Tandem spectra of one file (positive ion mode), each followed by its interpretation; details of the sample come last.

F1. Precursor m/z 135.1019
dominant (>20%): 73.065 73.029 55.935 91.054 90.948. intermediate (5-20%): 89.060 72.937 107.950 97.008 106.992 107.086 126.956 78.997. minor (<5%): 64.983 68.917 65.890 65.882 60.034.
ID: Ion C6H15O3+, likely [M+H]+ of C6H14O3; structure open. Likely class: Organooxygen compounds. (p = 0.93). Retention 0.1 min.
Peak assignments: 89.060: C4H9O2+ | 73.065: C4H9O+ | 73.029: C3H5O2+

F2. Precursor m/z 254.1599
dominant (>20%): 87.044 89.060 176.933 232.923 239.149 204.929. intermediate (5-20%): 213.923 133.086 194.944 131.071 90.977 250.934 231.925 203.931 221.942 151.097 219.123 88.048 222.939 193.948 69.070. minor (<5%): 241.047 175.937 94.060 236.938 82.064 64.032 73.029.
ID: Ion C10H24NO6+, likely [M+NH4]+ of C10H20O6; structure open. (p = 0.98). Retention 0.2 min.
Peak assignments: 219.123: C10H19O5+ | 151.097: C6H15O4+ | 133.086: C6H13O3+ | 131.071: C6H11O3+ | 89.060: C4H9O2+ | 87.044: C4H7O2+ | 73.029: C3H5O2+ | 69.070: C5H9+

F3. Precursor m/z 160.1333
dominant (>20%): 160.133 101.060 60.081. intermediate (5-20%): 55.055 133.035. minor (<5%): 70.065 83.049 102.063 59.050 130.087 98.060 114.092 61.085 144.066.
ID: Ion formula C8H18NO2+; adduct and structure open. (p = 1.00). Retention 0.3 min.
Peak assignments: 160.133: C8H18NO2+ precursor | 101.060: C5H9O2+ | 83.049: C5H7O+ | 70.065: C4H8N+ | 60.081: C3H10N+ | 55.055: C4H7+

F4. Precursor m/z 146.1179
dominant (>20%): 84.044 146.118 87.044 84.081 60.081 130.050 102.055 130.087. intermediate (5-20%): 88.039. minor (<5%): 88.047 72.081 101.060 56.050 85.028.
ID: Ion formula C7H16NO2+; adduct and structure open. (p = 1.00). Retention 0.3 min.
Peak assignments: 146.118: C7H16NO2+ precursor | 130.087: C6H12NO2+ | 102.055: C4H8NO2+ | 88.039: C3H6NO2+ | 87.044: C4H7O2+ | 84.081: C5H10N+ | 84.044: C4H6NO+ | 60.081: C3H10N+

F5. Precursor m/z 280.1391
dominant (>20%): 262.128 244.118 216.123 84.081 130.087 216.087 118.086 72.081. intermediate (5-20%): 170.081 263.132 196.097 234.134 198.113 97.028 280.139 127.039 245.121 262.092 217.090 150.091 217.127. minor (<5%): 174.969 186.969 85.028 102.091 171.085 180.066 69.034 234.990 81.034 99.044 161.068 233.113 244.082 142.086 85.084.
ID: Ion C11H22NO7+, likely [M+H]+ of C11H21NO7; structure open. (p = 0.97). Retention 0.3 min.
Structure candidates for C11H21NO7 [M+H]+, most likely first: CC(C)C(NCC(=O)C(O)C(O)C(O)CO)C(=O)O 0.14 | N-(1-Deoxy-1-fructosyl)valine, CC(C)C(NCC1(O)OC(CO)C(O)C1O)C(=O)O 0.11 | N-(1-deoxy-fructopyranos-1-yl)-valine betaine, CC(C)C(NCC1(O)OCC(O)C(O)C1O)C(=O)O 0.09 | not listed 0.66
Peak assignments: 280.139: C11H22NO7+ precursor | 262.128: C11H20NO6+ | 244.118: C11H18NO5+ | 234.134: C10H20NO5+ | 216.123: C10H18NO4+ | 216.087: C9H14NO5+ | 198.113: C10H16NO3+ | 196.097: C10H14NO3+ | 170.081: C8H12NO3+ | 150.091: C9H12NO+ | 130.087: C6H12NO2+ | 127.039: C6H7O3+ | 118.086: C5H12NO2+ | 102.091: C5H12NO+ | 97.028: C5H5O2+ | 85.028: C4H5O2+ | 84.081: C5H10N+ | 72.081: C4H10N+

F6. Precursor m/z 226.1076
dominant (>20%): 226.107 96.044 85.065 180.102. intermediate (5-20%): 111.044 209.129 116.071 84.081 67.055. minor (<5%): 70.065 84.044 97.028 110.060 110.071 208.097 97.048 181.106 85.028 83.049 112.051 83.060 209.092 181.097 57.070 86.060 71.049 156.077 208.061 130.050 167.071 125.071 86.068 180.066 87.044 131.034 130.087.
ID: Ion formula C11H16NO4+; adduct and structure open. (p = 0.99). Retention 0.3 min.
Structure candidates for C11H15NO4 [M+H]+, most likely first: O=C(O)C1CCCN1Cc1ccc(CO)o1 0.11 | not listed 0.89
Peak assignments: 226.107: C11H16NO4+ precursor | 208.097: C11H14NO3+ | 180.102: C10H14NO2+ | 116.071: C5H10NO2+ | 111.044: C6H7O2+ | 110.060: C6H8NO+ | 97.028: C5H5O2+ | 96.044: C5H6NO+ | 85.065: C5H9O+ | 85.028: C4H5O2+ | 84.081: C5H10N+ | 84.044: C4H6NO+ | 83.049: C5H7O+ | 70.065: C4H8N+ | 67.055: C5H7+

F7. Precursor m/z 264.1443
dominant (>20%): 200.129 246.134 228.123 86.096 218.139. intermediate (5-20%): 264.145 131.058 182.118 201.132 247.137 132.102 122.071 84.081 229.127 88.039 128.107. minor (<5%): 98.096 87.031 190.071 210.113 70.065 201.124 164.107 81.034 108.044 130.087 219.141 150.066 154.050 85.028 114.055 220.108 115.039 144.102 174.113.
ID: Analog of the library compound (CC(C)(C)C(N)C(=O)OCC(=O)C(O)C(O)C(O)CO); mass difference -30.0106, -CH2O. So [M+H]+ of C11H21NO6. Treat the relationship as a lead only. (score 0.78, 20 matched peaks). Retention 0.4 min.
Peak assignments: 264.145: C11H22NO6+ precursor | 246.134: C11H20NO5+ | 228.123: C11H18NO4+ | 218.139: C10H20NO4+ | 210.113: C11H16NO3+ | 200.129: C10H18NO3+ | 182.118: C10H16NO2+ | 164.107: C10H14NO+ | 144.102: C7H14NO2+ | 132.102: C6H14NO2+ | 128.107: C7H14NO+ | 98.096: C6H12N+ | 86.096: C5H12N+ | 85.028: C4H5O2+ | 84.081: C5H10N+

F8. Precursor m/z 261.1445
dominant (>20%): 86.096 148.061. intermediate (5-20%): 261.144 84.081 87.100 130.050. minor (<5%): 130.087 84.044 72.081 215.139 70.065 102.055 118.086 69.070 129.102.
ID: C11H20N2O5, seen as [M+H]+. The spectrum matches Leu-Glu, C(N)(CC(C)C)C(=O)NC(CCC(=O)O)C(=O)O (MSI level 2). Regioisomers cannot be ruled out by MS2. Retention 0.4 min.
Peak assignments: 261.144: C11H21N2O5+ precursor | 215.139: C10H19N2O3+ | 148.061: C5H10NO4+ | 130.087: C6H12NO2+ | 130.050: C5H8NO3+ | 129.102: C6H13N2O+ | 118.086: C5H12NO2+ | 102.055: C4H8NO2+ | 86.096: C5H12N+ | 84.081: C5H10N+ | 84.044: C4H6NO+ | 72.081: C4H10N+ | 70.065: C4H8N+ | 69.070: C5H9+

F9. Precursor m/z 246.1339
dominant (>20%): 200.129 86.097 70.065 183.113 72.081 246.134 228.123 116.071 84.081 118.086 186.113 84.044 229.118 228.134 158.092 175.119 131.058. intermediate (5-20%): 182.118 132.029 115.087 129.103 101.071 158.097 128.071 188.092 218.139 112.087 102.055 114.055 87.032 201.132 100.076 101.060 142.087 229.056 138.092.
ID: Ion formula C11H20NO5+; adduct and structure open. (p = 0.95). Retention 0.4 min.
Peak assignments: 246.134: C11H20NO5+ precursor | 228.123: C11H18NO4+ | 218.139: C10H20NO4+ | 200.129: C10H18NO3+ | 188.092: C8H14NO4+ | 186.113: C9H16NO3+ | 182.118: C10H16NO2+ | 142.087: C7H12NO2+ | 138.092: C8H12NO+ | 132.029: C4H6NO4+ | 128.071: C6H10NO2+ | 118.086: C5H12NO2+ | 116.071: C5H10NO2+ | 114.055: C5H8NO2+ | 102.055: C4H8NO2+ | 101.060: C5H9O2+ | 100.076: C5H10NO+ | 86.097: C5H12N+ | 84.081: C5H10N+ | 84.044: C4H6NO+ | 72.081: C4H10N+ | 70.065: C4H8N+

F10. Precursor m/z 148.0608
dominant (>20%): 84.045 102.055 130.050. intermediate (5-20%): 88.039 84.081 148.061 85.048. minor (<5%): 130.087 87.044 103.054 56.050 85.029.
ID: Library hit: glutamic acid; C5H9NO4; [M+H]+; NC(CCC(=O)O)C(=O)O. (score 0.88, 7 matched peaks). Retention 0.5 min.
Peak assignments: 148.061: C5H10NO4+ precursor | 130.050: C5H8NO3+ | 102.055: C4H8NO2+ | 85.029: C4H5O2+ | 84.045: C4H6NO+ | 56.050: C3H6N+

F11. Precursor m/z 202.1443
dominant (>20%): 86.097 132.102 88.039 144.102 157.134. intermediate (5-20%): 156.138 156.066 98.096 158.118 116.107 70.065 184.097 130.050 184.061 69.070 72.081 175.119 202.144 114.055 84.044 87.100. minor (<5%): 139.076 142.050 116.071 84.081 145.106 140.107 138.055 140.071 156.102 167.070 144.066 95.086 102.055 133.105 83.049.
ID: Ion C10H20NO3+, likely [M+H]+ of C10H19NO3; structure open. Likely class: Carboxylic acids and derivatives. (p = 0.96). Retention 0.5 min.
Structure candidates for C10H19NO3 [M+H]+, most likely first: 3-methyl-2-(2-methylpropanoylamino)pentanoic acid, CCC(C)C(NC(=O)C(C)C)C(=O)O 0.11 | CC(=O)CCNC(CC(C)C)C(=O)O (in silico) 0.09 | C4:0 N-Acyl Leucine, CCCC(=O)NC(CC(C)C)C(=O)O 0.08 | N-butyryl-isoleucine, CCCC(=O)NC(C(=O)O)C(C)CC 0.04 | not listed 0.68
Peak assignments: 202.144: C10H20NO3+ precursor | 158.118: C8H16NO2+ | 156.138: C9H18NO+ | 144.102: C7H14NO2+ | 139.076: C8H11O2+ | 132.102: C6H14NO2+ | 130.050: C5H8NO3+ | 116.107: C6H14NO+ | 116.071: C5H10NO2+ | 114.055: C5H8NO2+ | 98.096: C6H12N+ | 88.039: C3H6NO2+ | 86.097: C5H12N+ | 84.081: C5H10N+ | 84.044: C4H6NO+ | 72.081: C4H10N+ | 70.065: C4H8N+ | 69.070: C5H9+

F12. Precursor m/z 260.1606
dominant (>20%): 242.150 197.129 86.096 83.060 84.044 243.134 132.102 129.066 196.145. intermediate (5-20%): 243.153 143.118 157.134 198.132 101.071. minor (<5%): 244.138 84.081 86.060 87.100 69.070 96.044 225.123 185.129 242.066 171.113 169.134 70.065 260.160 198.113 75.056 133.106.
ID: Ion C11H22N3O4+, likely [M+H]+ of C11H21N3O4; structure open. (p = 1.00). Retention 0.5 min.
Structure candidates for C11H21N3O4 [M+H]+, most likely first: Gln-Ile, CCC(C)C(NC(=O)C(N)CCC(N)=O)C(=O)O 0.10 | Gln-Leu, CC(C)CC(NC(=O)C(N)CCC(N)=O)C(=O)O 0.06 | not listed 0.84
Peak assignments: 260.160: C11H22N3O4+ precursor | 243.134: C11H19N2O4+ | 242.150: C11H20N3O3+ | 197.129: C10H17N2O2+ | 196.145: C10H18N3O+ | 157.134: C8H17N2O+ | 143.118: C7H15N2O+ | 132.102: C6H14NO2+ | 129.066: C5H9N2O2+ | 101.071: C4H9N2O+ | 86.096: C5H12N+ | 86.060: C4H8NO+ | 84.081: C5H10N+ | 84.044: C4H6NO+ | 83.060: C4H7N2+

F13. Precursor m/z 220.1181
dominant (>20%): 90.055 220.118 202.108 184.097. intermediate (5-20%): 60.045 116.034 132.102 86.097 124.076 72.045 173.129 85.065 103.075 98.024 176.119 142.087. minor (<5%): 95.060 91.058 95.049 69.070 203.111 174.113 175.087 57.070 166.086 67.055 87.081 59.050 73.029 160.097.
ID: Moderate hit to pantothenic acid, CC(C)(CO)C(O)C(=O)NCCC(=O)O; C9H17NO5 as [M+H]+. The formula is firmer than the structure. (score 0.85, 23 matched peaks). Retention 0.6 min.
Peak assignments: 220.118: C9H18NO5+ precursor | 202.108: C9H16NO4+ | 184.097: C9H14NO3+ | 174.113: C8H16NO3+ | 166.086: C9H12NO2+ | 160.097: C7H14NO3+ | 142.087: C7H12NO2+ | 124.076: C7H10NO+ | 116.034: C4H6NO3+ | 103.075: C5H11O2+ | 98.024: C4H4NO2+ | 95.049: C6H7O+ | 90.055: C3H8NO2+ | 87.081: C5H11O+ | 86.097: C5H12N+ | 85.065: C5H9O+ | 73.029: C3H5O2+ | 72.045: C3H6NO+ | 69.070: C5H9+ | 67.055: C5H7+ | 59.050: C3H7O+ | 57.070: C4H9+

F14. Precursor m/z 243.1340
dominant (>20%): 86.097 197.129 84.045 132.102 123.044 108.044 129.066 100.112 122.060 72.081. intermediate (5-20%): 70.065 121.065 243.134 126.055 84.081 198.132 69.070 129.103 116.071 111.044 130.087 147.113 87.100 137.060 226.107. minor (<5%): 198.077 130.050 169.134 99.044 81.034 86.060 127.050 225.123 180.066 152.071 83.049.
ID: Ion formula C11H19N2O4+; adduct and structure open. (p = 1.00). Retention 0.6 min.
Peak assignments: 243.134: C11H19N2O4+ precursor | 226.107: C11H16NO4+ | 225.123: C11H17N2O3+ | 198.077: C9H12NO4+ | 197.129: C10H17N2O2+ | 169.134: C9H17N2O+ | 147.113: C6H15N2O2+ | 137.060: C8H9O2+ | 132.102: C6H14NO2+ | 130.087: C6H12NO2+ | 130.050: C5H8NO3+ | 129.103: C6H13N2O+ | 129.066: C5H9N2O2+ | 127.050: C5H7N2O2+ | 126.055: C6H8NO2+ | 123.044: C7H7O2+ | 122.060: C7H8NO+ | 121.065: C8H9O+ | 116.071: C5H10NO2+ | 111.044: C6H7O2+ | 108.044: C6H6NO+ | 100.112: C6H14N+ | 99.044: C5H7O2+ | 86.097: C5H12N+ | 86.060: C4H8NO+ | 84.081: C5H10N+ | 84.045: C4H6NO+ | 81.034: C5H5O+ | 72.081: C4H10N+ | 70.065: C4H8N+ | 69.070: C5H9+

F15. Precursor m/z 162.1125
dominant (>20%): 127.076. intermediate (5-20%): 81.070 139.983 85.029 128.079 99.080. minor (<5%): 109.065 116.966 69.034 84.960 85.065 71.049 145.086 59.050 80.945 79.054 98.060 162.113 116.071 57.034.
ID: Ion C7H16NO3+, likely [M+NH4]+ of C7H12O3; structure open. (p = 0.90). Retention 0.6 min.
Peak assignments: 162.113: C7H16NO3+ precursor | 127.076: C7H11O2+ | 109.065: C7H9O+ | 99.080: C6H11O+ | 85.029: C4H5O2+ | 81.070: C6H9+

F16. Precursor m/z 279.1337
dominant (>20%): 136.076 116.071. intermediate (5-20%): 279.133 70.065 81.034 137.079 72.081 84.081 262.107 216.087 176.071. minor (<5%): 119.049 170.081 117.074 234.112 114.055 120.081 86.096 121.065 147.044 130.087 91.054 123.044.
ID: [M+H]+ of tyrosyl-proline (C14H18N2O4); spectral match. c1cc(CC(N)C(=O)N2CCCC2C(=O)O)ccc1O. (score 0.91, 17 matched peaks). Retention 0.7 min.
Peak assignments: 279.133: C14H19N2O4+ precursor | 262.107: C14H16NO4+ | 234.112: C13H16NO3+ | 147.044: C9H7O2+ | 136.076: C8H10NO+ tyrosine immonium | 121.065: C8H9O+ | 120.081: C8H10N+ phenylalanine immonium | 119.049: C8H7O+ | 116.071: C5H10NO2+ from *N1CCCC1C(=O)O | 114.055: C5H8NO2+ from *N1CCCC1C(=O)O | 91.054: C7H7+ benzyl/tropylium | 86.096: C5H12N+ | 84.081: C5H10N+ | 72.081: C4H10N+ | 70.065: C4H8N+ pyrrolinium (proline/pyrrolidine immonium)

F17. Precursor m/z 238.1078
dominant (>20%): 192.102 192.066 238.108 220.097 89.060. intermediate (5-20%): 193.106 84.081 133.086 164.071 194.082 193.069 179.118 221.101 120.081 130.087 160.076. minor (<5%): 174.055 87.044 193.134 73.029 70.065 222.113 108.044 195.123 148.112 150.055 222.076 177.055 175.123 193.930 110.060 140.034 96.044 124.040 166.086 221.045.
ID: Ion C12H16NO4+, likely [M+H]+ of C12H15NO4; structure open. (p = 0.93). Retention 0.7 min.
Peak assignments: 238.108: C12H16NO4+ precursor | 220.097: C12H14NO3+ | 194.082: C10H12NO3+ | 192.102: C11H14NO2+ | 192.066: C10H10NO3+ | 174.055: C10H8NO2+ | 164.071: C9H10NO2+ | 160.076: C10H10NO+ | 133.086: C6H13O3+ | 130.087: C6H12NO2+ | 120.081: C8H10N+ | 89.060: C4H9O2+ | 87.044: C4H7O2+ | 84.081: C5H10N+ | 73.029: C3H5O2+ | 70.065: C4H8N+

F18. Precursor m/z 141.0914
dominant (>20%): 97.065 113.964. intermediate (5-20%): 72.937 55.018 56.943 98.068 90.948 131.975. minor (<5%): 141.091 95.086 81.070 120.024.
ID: Ion formula C8H13O2+; adduct and structure open. (p = 1.00). Retention 0.7 min.
Structure candidates for C8H12O2 [M+H]+, most likely first: ethenyl hex-2-enoate, C=COC(=O)C=CCCC 0.23 | 6-ethenoxyhex-1-en-3-one, C=COCCCC(=O)C=C 0.07 | CCCC=CC(=O)CC=O (in silico) 0.05 | 5-oxooct-6-enal, CC=CC(=O)CCCC=O 0.04 | ethenyl 4-methylpent-2-enoate, C=COC(=O)C=CC(C)C 0.04 | not listed 0.57
Peak assignments: 141.091: C8H13O2+ precursor | 97.065: C6H9O+ | 55.018: C3H3O+

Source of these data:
Species: Homo sapiens
MS platform: Q Exactive
Study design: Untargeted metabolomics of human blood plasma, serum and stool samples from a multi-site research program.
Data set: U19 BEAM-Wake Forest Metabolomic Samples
